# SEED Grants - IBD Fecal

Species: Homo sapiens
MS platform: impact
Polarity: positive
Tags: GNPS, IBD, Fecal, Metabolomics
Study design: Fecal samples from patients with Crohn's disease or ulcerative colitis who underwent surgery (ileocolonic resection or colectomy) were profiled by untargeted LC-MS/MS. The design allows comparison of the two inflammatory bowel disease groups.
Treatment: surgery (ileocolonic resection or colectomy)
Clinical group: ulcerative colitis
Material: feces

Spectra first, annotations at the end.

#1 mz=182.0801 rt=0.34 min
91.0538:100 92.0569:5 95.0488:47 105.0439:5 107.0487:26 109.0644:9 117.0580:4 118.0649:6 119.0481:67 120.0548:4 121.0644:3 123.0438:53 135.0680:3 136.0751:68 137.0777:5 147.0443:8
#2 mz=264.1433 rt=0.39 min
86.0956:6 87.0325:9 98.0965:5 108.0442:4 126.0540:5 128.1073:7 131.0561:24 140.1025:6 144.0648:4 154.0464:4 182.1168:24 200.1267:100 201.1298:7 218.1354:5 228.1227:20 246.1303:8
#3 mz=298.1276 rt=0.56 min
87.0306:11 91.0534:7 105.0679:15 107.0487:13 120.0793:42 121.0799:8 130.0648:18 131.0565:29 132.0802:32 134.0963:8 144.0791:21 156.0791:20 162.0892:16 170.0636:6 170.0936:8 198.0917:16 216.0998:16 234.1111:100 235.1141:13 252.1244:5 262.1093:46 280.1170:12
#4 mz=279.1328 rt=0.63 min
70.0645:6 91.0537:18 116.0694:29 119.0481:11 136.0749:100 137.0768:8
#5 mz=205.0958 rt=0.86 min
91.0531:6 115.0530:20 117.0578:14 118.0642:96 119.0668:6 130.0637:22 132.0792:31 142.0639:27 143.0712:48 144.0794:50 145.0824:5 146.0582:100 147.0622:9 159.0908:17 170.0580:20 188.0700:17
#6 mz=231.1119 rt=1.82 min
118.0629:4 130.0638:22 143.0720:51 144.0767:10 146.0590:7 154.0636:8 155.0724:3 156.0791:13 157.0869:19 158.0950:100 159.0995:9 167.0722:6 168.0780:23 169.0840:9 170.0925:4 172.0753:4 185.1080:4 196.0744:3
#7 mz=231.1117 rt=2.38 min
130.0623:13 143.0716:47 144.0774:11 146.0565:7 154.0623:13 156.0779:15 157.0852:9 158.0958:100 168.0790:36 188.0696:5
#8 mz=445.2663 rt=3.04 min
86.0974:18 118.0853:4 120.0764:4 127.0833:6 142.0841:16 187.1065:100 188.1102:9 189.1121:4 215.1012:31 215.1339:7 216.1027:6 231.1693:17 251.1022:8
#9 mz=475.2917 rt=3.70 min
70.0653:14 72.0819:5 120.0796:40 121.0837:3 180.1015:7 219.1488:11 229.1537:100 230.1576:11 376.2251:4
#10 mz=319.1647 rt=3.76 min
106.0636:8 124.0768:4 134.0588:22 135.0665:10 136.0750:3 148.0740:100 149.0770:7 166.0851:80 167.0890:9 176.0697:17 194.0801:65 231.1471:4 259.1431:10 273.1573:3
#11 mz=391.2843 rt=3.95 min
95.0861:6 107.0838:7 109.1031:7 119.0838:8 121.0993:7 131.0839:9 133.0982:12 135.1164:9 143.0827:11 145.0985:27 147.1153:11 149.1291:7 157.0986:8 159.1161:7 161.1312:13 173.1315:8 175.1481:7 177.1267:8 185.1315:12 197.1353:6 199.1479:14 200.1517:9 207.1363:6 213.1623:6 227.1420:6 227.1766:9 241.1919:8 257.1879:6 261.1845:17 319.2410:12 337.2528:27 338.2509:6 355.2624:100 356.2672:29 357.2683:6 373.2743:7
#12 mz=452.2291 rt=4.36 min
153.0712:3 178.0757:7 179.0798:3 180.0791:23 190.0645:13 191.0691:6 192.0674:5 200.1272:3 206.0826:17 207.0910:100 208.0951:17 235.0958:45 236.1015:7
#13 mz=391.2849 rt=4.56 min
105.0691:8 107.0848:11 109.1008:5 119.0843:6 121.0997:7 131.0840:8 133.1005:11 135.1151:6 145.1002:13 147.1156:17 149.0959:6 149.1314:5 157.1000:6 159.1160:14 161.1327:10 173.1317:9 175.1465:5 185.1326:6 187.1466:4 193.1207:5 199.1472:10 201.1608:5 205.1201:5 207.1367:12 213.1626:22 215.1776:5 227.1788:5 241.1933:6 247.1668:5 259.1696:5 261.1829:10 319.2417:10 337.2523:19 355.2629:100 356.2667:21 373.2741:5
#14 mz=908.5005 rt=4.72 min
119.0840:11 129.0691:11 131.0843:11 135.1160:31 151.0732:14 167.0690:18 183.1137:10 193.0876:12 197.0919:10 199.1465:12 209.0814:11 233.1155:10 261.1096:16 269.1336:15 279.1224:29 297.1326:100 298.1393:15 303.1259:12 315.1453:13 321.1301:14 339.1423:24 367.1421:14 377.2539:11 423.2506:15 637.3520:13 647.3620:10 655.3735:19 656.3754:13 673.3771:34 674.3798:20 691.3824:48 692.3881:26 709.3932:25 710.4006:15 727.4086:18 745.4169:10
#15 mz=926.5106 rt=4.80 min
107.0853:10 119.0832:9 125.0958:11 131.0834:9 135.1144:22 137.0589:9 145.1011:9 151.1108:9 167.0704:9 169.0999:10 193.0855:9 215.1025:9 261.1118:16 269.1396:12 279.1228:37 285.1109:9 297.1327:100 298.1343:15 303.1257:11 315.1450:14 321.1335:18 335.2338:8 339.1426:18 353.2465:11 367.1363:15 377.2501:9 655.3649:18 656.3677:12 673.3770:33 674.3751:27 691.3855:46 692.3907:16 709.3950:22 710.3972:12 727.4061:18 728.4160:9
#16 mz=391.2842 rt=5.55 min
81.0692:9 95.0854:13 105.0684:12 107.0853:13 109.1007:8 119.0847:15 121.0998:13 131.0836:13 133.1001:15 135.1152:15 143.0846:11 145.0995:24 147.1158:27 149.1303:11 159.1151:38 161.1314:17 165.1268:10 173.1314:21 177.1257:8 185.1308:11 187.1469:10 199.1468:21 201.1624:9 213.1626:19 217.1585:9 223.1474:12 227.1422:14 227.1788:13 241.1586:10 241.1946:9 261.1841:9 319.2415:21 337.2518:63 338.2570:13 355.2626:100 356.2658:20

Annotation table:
1 (182.0801): Putatively Tyrosine (C9H11NO3, [M+H]+): NC(Cc1ccc(O)cc1)C(=O)O. (Carboxylic acids and derivatives).
Peak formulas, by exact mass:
  136.0751 C8H10NO+ tyrosine immonium
  123.0438 C7H7O2+ loss of C2H5NO
  121.0644 C8H9O+ loss of CH3NO2
  119.0481 C8H7O+ loss of CH5NO2
  118.0649 C8H8N+ loss of CH2O2 + H2O
  109.0644 C7H9O+ (*Cc1ccc(O)cc1)
  107.0487 C7H7O+ hydroxybenzyl
  95.0488 C6H7O+ (*c1ccc(O)cc1)
  91.0538 C7H7+ benzyl/tropylium
2 (264.1433): C11H22NO6+; most likely C11H21NO6 as [M+H]+. No structure assigned. Likely class: Carboxylic acids and derivatives.
Ranked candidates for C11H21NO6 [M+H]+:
  19% CC(C)CC(NCC(=O)C(O)C(O)CO)C(=O)O
  16% CC(C)CC(NCC1(O)OCC(O)C1O)C(=O)O (in silico)
  65% none of these
Peak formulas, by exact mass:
  228.1227 C11H18NO4+ loss of 2 H2O
  200.1267 C10H18NO3+ loss of CH2O2 + H2O
  182.1168 C10H16NO2+ loss of CH6O4
  126.0540 C6H8NO2+
  98.0965 C6H12N+
  86.0956 C5H12N+
3 (298.1276): C14H20NO6+; most likely C14H19NO6 as [M+H]+. No structure assigned.
Ranked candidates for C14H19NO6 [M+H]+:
  28% O=C(O)C(Cc1ccccc1)NCC1(O)OCC(O)C1O
  5% O=CC(NC(Cc1ccccc1)C(=O)O)C(O)C(O)CO (in silico)
  3% O=C(O)C(Cc1ccccc1)N=CC(O)C(O)C(O)CO (in silico)
  64% none of these
Peak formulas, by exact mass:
  280.1170 C14H18NO5+ loss of H2O
  234.1111 C13H16NO3+ loss of CH2O2 + H2O
  216.0998 C13H14NO2+ loss of CH6O4
  156.0791 C11H10N+
  144.0791 C10H10N+
  134.0963 C9H12N+
  132.0802 C9H10N+
  130.0648 C9H8N+
  120.0793 C8H10N+
  107.0487 C7H7O+
  91.0534 C7H7+
4 (279.1328): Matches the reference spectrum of tyrosyl-proline. Formula C14H18N2O4, ion [M+H]+, structure NC(Cc1ccc(O)cc1)C(=O)N1CCCC1C(=O)O. Compound class: Organic acids and derivatives > Carboxylic acids and derivatives.
Peak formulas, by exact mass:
  136.0749 C8H10NO+ tyrosine immonium
  119.0481 C8H7O+
  116.0694 C5H10NO2+ (*N1CCCC1C(=O)O)
  91.0537 C7H7+ benzyl/tropylium
  70.0645 C4H8N+ pyrrolinium (proline/pyrrolidine immonium)
5 (205.0958): [M+H]+, C11H12N2O2, NC(Cc1c[nH]c2ccccc12)C(=O)O, Tryptophan [level 2].
Peak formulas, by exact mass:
  188.0700 C11H10NO2+ loss of NH3
  170.0580 C11H8NO+ loss of H2O + NH3
  159.0908 C10H11N2+ tryptophan immonium
  146.0582 C9H8NO+ loss of C2H5NO
  144.0794 C10H10N+ loss of CH3NO2
  143.0712 C10H9N+•
  142.0639 C10H8N+ loss of CH5NO2
  132.0792 C9H10N+ (*Cc1c[nH]c2ccccc12)
  130.0637 C9H8N+ indolylmethyl (quinolinium)
  118.0642 C8H8N+ (*c1c[nH]c2ccccc12)
  115.0530 C9H7+ loss of C2H6N2O2
  91.0531 C7H7+
6 (231.1119): Tetrahydroharman-3-carboxylic acid, C13H14N2O2, [M+H]+, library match (level 2). SMILES CC1NC(C(=O)O)Cc2c1[nH]c1ccccc21.
Peak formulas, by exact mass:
  196.0744 C13H10NO+ loss of H2O + NH3
  158.0950 C11H12N+ loss of C2H3NO2
  157.0869 C11H11N+•
  156.0791 C11H10N+ loss of C2H5NO2
  154.0636 C11H8N+ loss of C2H7NO2
  146.0590 C9H8NO+ loss of C4H7NO
  143.0720 C10H9N+•
  130.0638 C9H8N+ indolylmethyl (quinolinium)
7 (231.1117): Putatively Tetrahydroharman-3-carboxylic acid (C13H14N2O2, [M+H]+): C1(C)NC(C(=O)O)Cc2c1[nH]c1ccccc21.
Peak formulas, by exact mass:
  188.0696 C11H10NO2+ loss of C2H5N
  168.0790 C12H10N+ loss of CH5NO2
  158.0958 C11H12N+ loss of C2H3NO2
  143.0716 C10H9N+•
8 (445.2663): C20H37N4O7+; most likely C20H36N4O7 as [M+H]+. No structure assigned. Likely class: Polypeptides.
Ranked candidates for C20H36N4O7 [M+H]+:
  16% CC(C)CC(NC(=O)C(NC(=O)C(N)CC(=O)O)C(C)C)C(=O)NC(C(=O)O)C(C)C (in silico)
  5% CCC(C)C(NC(=O)C(NC(=O)C(N)CC(=O)O)C(C)C)C(=O)NC(C(=O)O)C(C)C (in silico)
  79% none of these
Peak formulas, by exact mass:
  231.1693 C11H23N2O3+
  215.1012 C9H15N2O4+
  187.1065 C8H15N2O3+
  120.0764 C3H10N3O2+
  118.0853 C5H12NO2+
9 (475.2917): C25H39N4O5+; most likely C25H38N4O5 as [M+H]+. No structure assigned.
Ranked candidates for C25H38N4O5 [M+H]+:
  12% CCC(C)C(NC(=O)C1CCCN1C(=O)C(Cc1ccccc1)NC(=O)C(N)C(C)C)C(=O)O (in silico)
  5% CC(C)CC(NC(=O)C1CCCN1C(=O)C(Cc1ccccc1)NC(=O)C(N)C(C)C)C(=O)O (in silico)
  83% none of these
Peak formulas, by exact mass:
  229.1537 C11H21N2O3+
  219.1488 C13H19N2O+
  180.1015 C10H14NO2+
  120.0796 C8H10N+
  70.0653 C4H8N+
10 (319.1647): C17H23N2O4+; most likely C17H22N2O4 as [M+H]+. No structure assigned.
Peak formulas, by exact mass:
  259.1431 C15H19N2O2+ loss of C2H4O2
  231.1471 C14H19N2O+ loss of C3H4O3
  194.0801 C10H12NO3+
  176.0697 C10H10NO2+
  166.0851 C9H12NO2+
  148.0740 C9H10NO+
  134.0588 C8H8NO+
  106.0636 C7H8N+
11 (391.2843): Putatively cholic acid (C24H40O5, [M+H-H2O]+): CC(CCC(=O)O)C1CCC2C3C(O)CC4CC(O)CCC4(C)C3CC(O)C12C Alternative with the same formula: 3a,4b,7a-trihydroxy-5b-cholanoic acid (CC(CCC(=O)O)C1CCC2C3C(O)CC4C(O)C(O)CCC4(C)C3CCC12C). Class: Lipids and lipid-like molecules / Steroids and steroid derivatives.
Peak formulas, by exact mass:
  355.2624 C24H35O2+ loss of 2 H2O
  319.2410 C24H31+ loss of H8O4
  261.1845 C17H25O2+
  227.1766 C17H23+
  213.1623 C16H21+
  207.1363 C13H19O2+
  199.1479 C15H19+
  185.1315 C14H17+
  173.1315 C13H17+
  161.1312 C12H17+
  159.1161 C12H15+
  147.1153 C11H15+
  135.1164 C10H15+
  131.0839 C10H11+
  119.0838 C9H11+
  107.0838 C8H11+
12 (452.2291): C24H29N5O4, seen as [M+H]+. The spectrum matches Valeryl-4-hydroxyvalsartan, CC(O)CCC(=O)N(Cc1ccc(-c2ccccc2-c2nn[nH]n2)cc1)C(C(=O)O)C(C)C (MSI level 2). Compound class: Carboxylic acids and derivatives.
Peak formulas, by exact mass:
  207.0910 C14H11N2+
  206.0826 C14H10N2+•
  200.1272 C10H18NO3+
  190.0645 C14H8N+
  180.0791 C13H10N+
13 (391.2849): Level 2: cholic acid | C24H40O5 | [M+H-H2O]+ | C(C)(CCC(=O)O)C1CCC2C3C(O)CC4CC(O)CCC4(C)C3CC(O)C12C.
Peak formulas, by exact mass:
  261.1829 C17H25O2+
  247.1668 C16H23O2+
  241.1933 C18H25+
  227.1788 C17H23+
  215.1776 C16H23+
  213.1626 C16H21+
  207.1367 C13H19O2+
  205.1201 C13H17O2+
  199.1472 C15H19+
  193.1207 C12H17O2+
  187.1466 C14H19+
  175.1465 C13H19+
  173.1317 C13H17+
  159.1160 C12H15+
  157.1000 C12H13+
  149.1314 C11H17+
  149.0959 C10H13O+
  147.1156 C11H15+
  145.1002 C11H13+
  135.1151 C10H15+
  133.1005 C10H13+
  131.0840 C10H11+
  121.0997 C9H13+
  119.0843 C9H11+
  109.1008 C8H13+
  107.0848 C8H11+
  105.0691 C8H9+
14 (908.5005): The ion is C47H74NO16+.
Peak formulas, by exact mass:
  709.3932 C34H61O15+
  691.3824 C34H59O14+
  674.3798 C34H58O13+•
  656.3754 C37H54NO9+
  637.3520 C34H53O11+
  423.2506 C27H35O4+
  377.2539 C22H35NO4+•
  339.1423 C17H23O7+
  321.1301 C17H21O6+
  315.1453 C18H21NO4+•
  303.1259 C10H23O10+
  298.1393 C15H22O6+•
  297.1326 C15H21O6+
  279.1224 C18H17NO2+•
  261.1096 C15H17O4+
  233.1155 C14H17O3+
  209.0814 C14H11NO+•
  199.1465 C15H19+
  193.0876 C14H11N+•
  167.0690 C9H11O3+
  135.1160 C10H15+
  131.0843 C10H11+
  129.0691 C10H9+
  119.0840 C9H11+
15 (926.5106): Level 3: C47H75NO17 | [M+H]+ | Nystatin or isomer | C12(O)CC(O)C(O)CCC(O)CC(O)CC(O)CC(=O)OC(C)C(C)C(O)C(C)C=CC=CCCC=CC=CC=CC=CC(OC3OC(C)C(O)C(N)C3O)CC(O1)C(C(=O)O)C(O)C2 The isomer Amphotericin A (CC1C=CC=CCCC=CC=CC=CC=CC(OC2OC(C)C(O)C(N)C2O)CC2OC(O)(CC(O)CC(O)C(O)CCC(O)CC(O)CC(=O)OC(C)C(C)C1O)CC(O)C2C(=O)O) fits about as well. Belongs to Organic oxygen compounds / Organooxygen compounds.
Peak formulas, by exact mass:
  727.4061 C34H63O16+
  709.3950 C34H61O15+
  691.3855 C34H59O14+
  655.3649 C34H55O12+
  377.2501 C19H37O7+
  367.1363 C18H23O8+
  353.2465 C24H33O2+
  339.1426 C17H23O7+
  335.2338 C24H31O+
  321.1335 C20H19NO3+•
  315.1450 C18H21NO4+•
  303.1257 C10H23O10+
  297.1327 C15H21O6+
  279.1228 C18H17NO2+•
  269.1396 C17H19NO2+•
  151.1108 C10H15O+
  125.0958 C8H13O+
  107.0853 C8H11+
16 (391.2842): C24H39O4+; most likely C24H38O4 as [M+H]+. No structure assigned. Likely class: Steroids and steroid derivatives.
Ranked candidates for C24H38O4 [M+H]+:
  6% 3beta,6beta-Dihydroxychol-4-en-24-oic Acid, CC(CCC(=O)O)C1CCC2C3CC(O)C4=CC(O)CCC4(C)C3CCC12C
  6% 3beta,7beta-Dihydroxychol-5-en-24-oic Acid, CC(CCC(=O)O)C1CCC2C3C(O)C=C4CC(O)CCC4(C)C3CCC12C
  88% none of these
Peak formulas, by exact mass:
  355.2626 C24H35O2+ loss of 2 H2O
  337.2518 C24H33O+ loss of 3 H2O
  319.2415 C24H31+ loss of H8O4
  261.1841 C17H25O2+
  241.1946 C18H25+
  227.1788 C17H23+
  213.1626 C16H21+
  201.1624 C15H21+
  199.1468 C15H19+
  187.1469 C14H19+
  185.1308 C14H17+
  177.1257 C12H17O+
  173.1314 C13H17+
  165.1268 C11H17O+
  161.1314 C12H17+
  159.1151 C12H15+
  147.1158 C11H15+
  145.0995 C11H13+
  143.0846 C11H11+
  135.1152 C10H15+
  133.1001 C10H13+
  131.0836 C10H11+
  121.0998 C9H13+
  119.0847 C9H11+
  109.1007 C8H13+
  107.0853 C8H11+
  105.0684 C8H9+
  95.0854 C7H11+
  81.0692 C6H9+
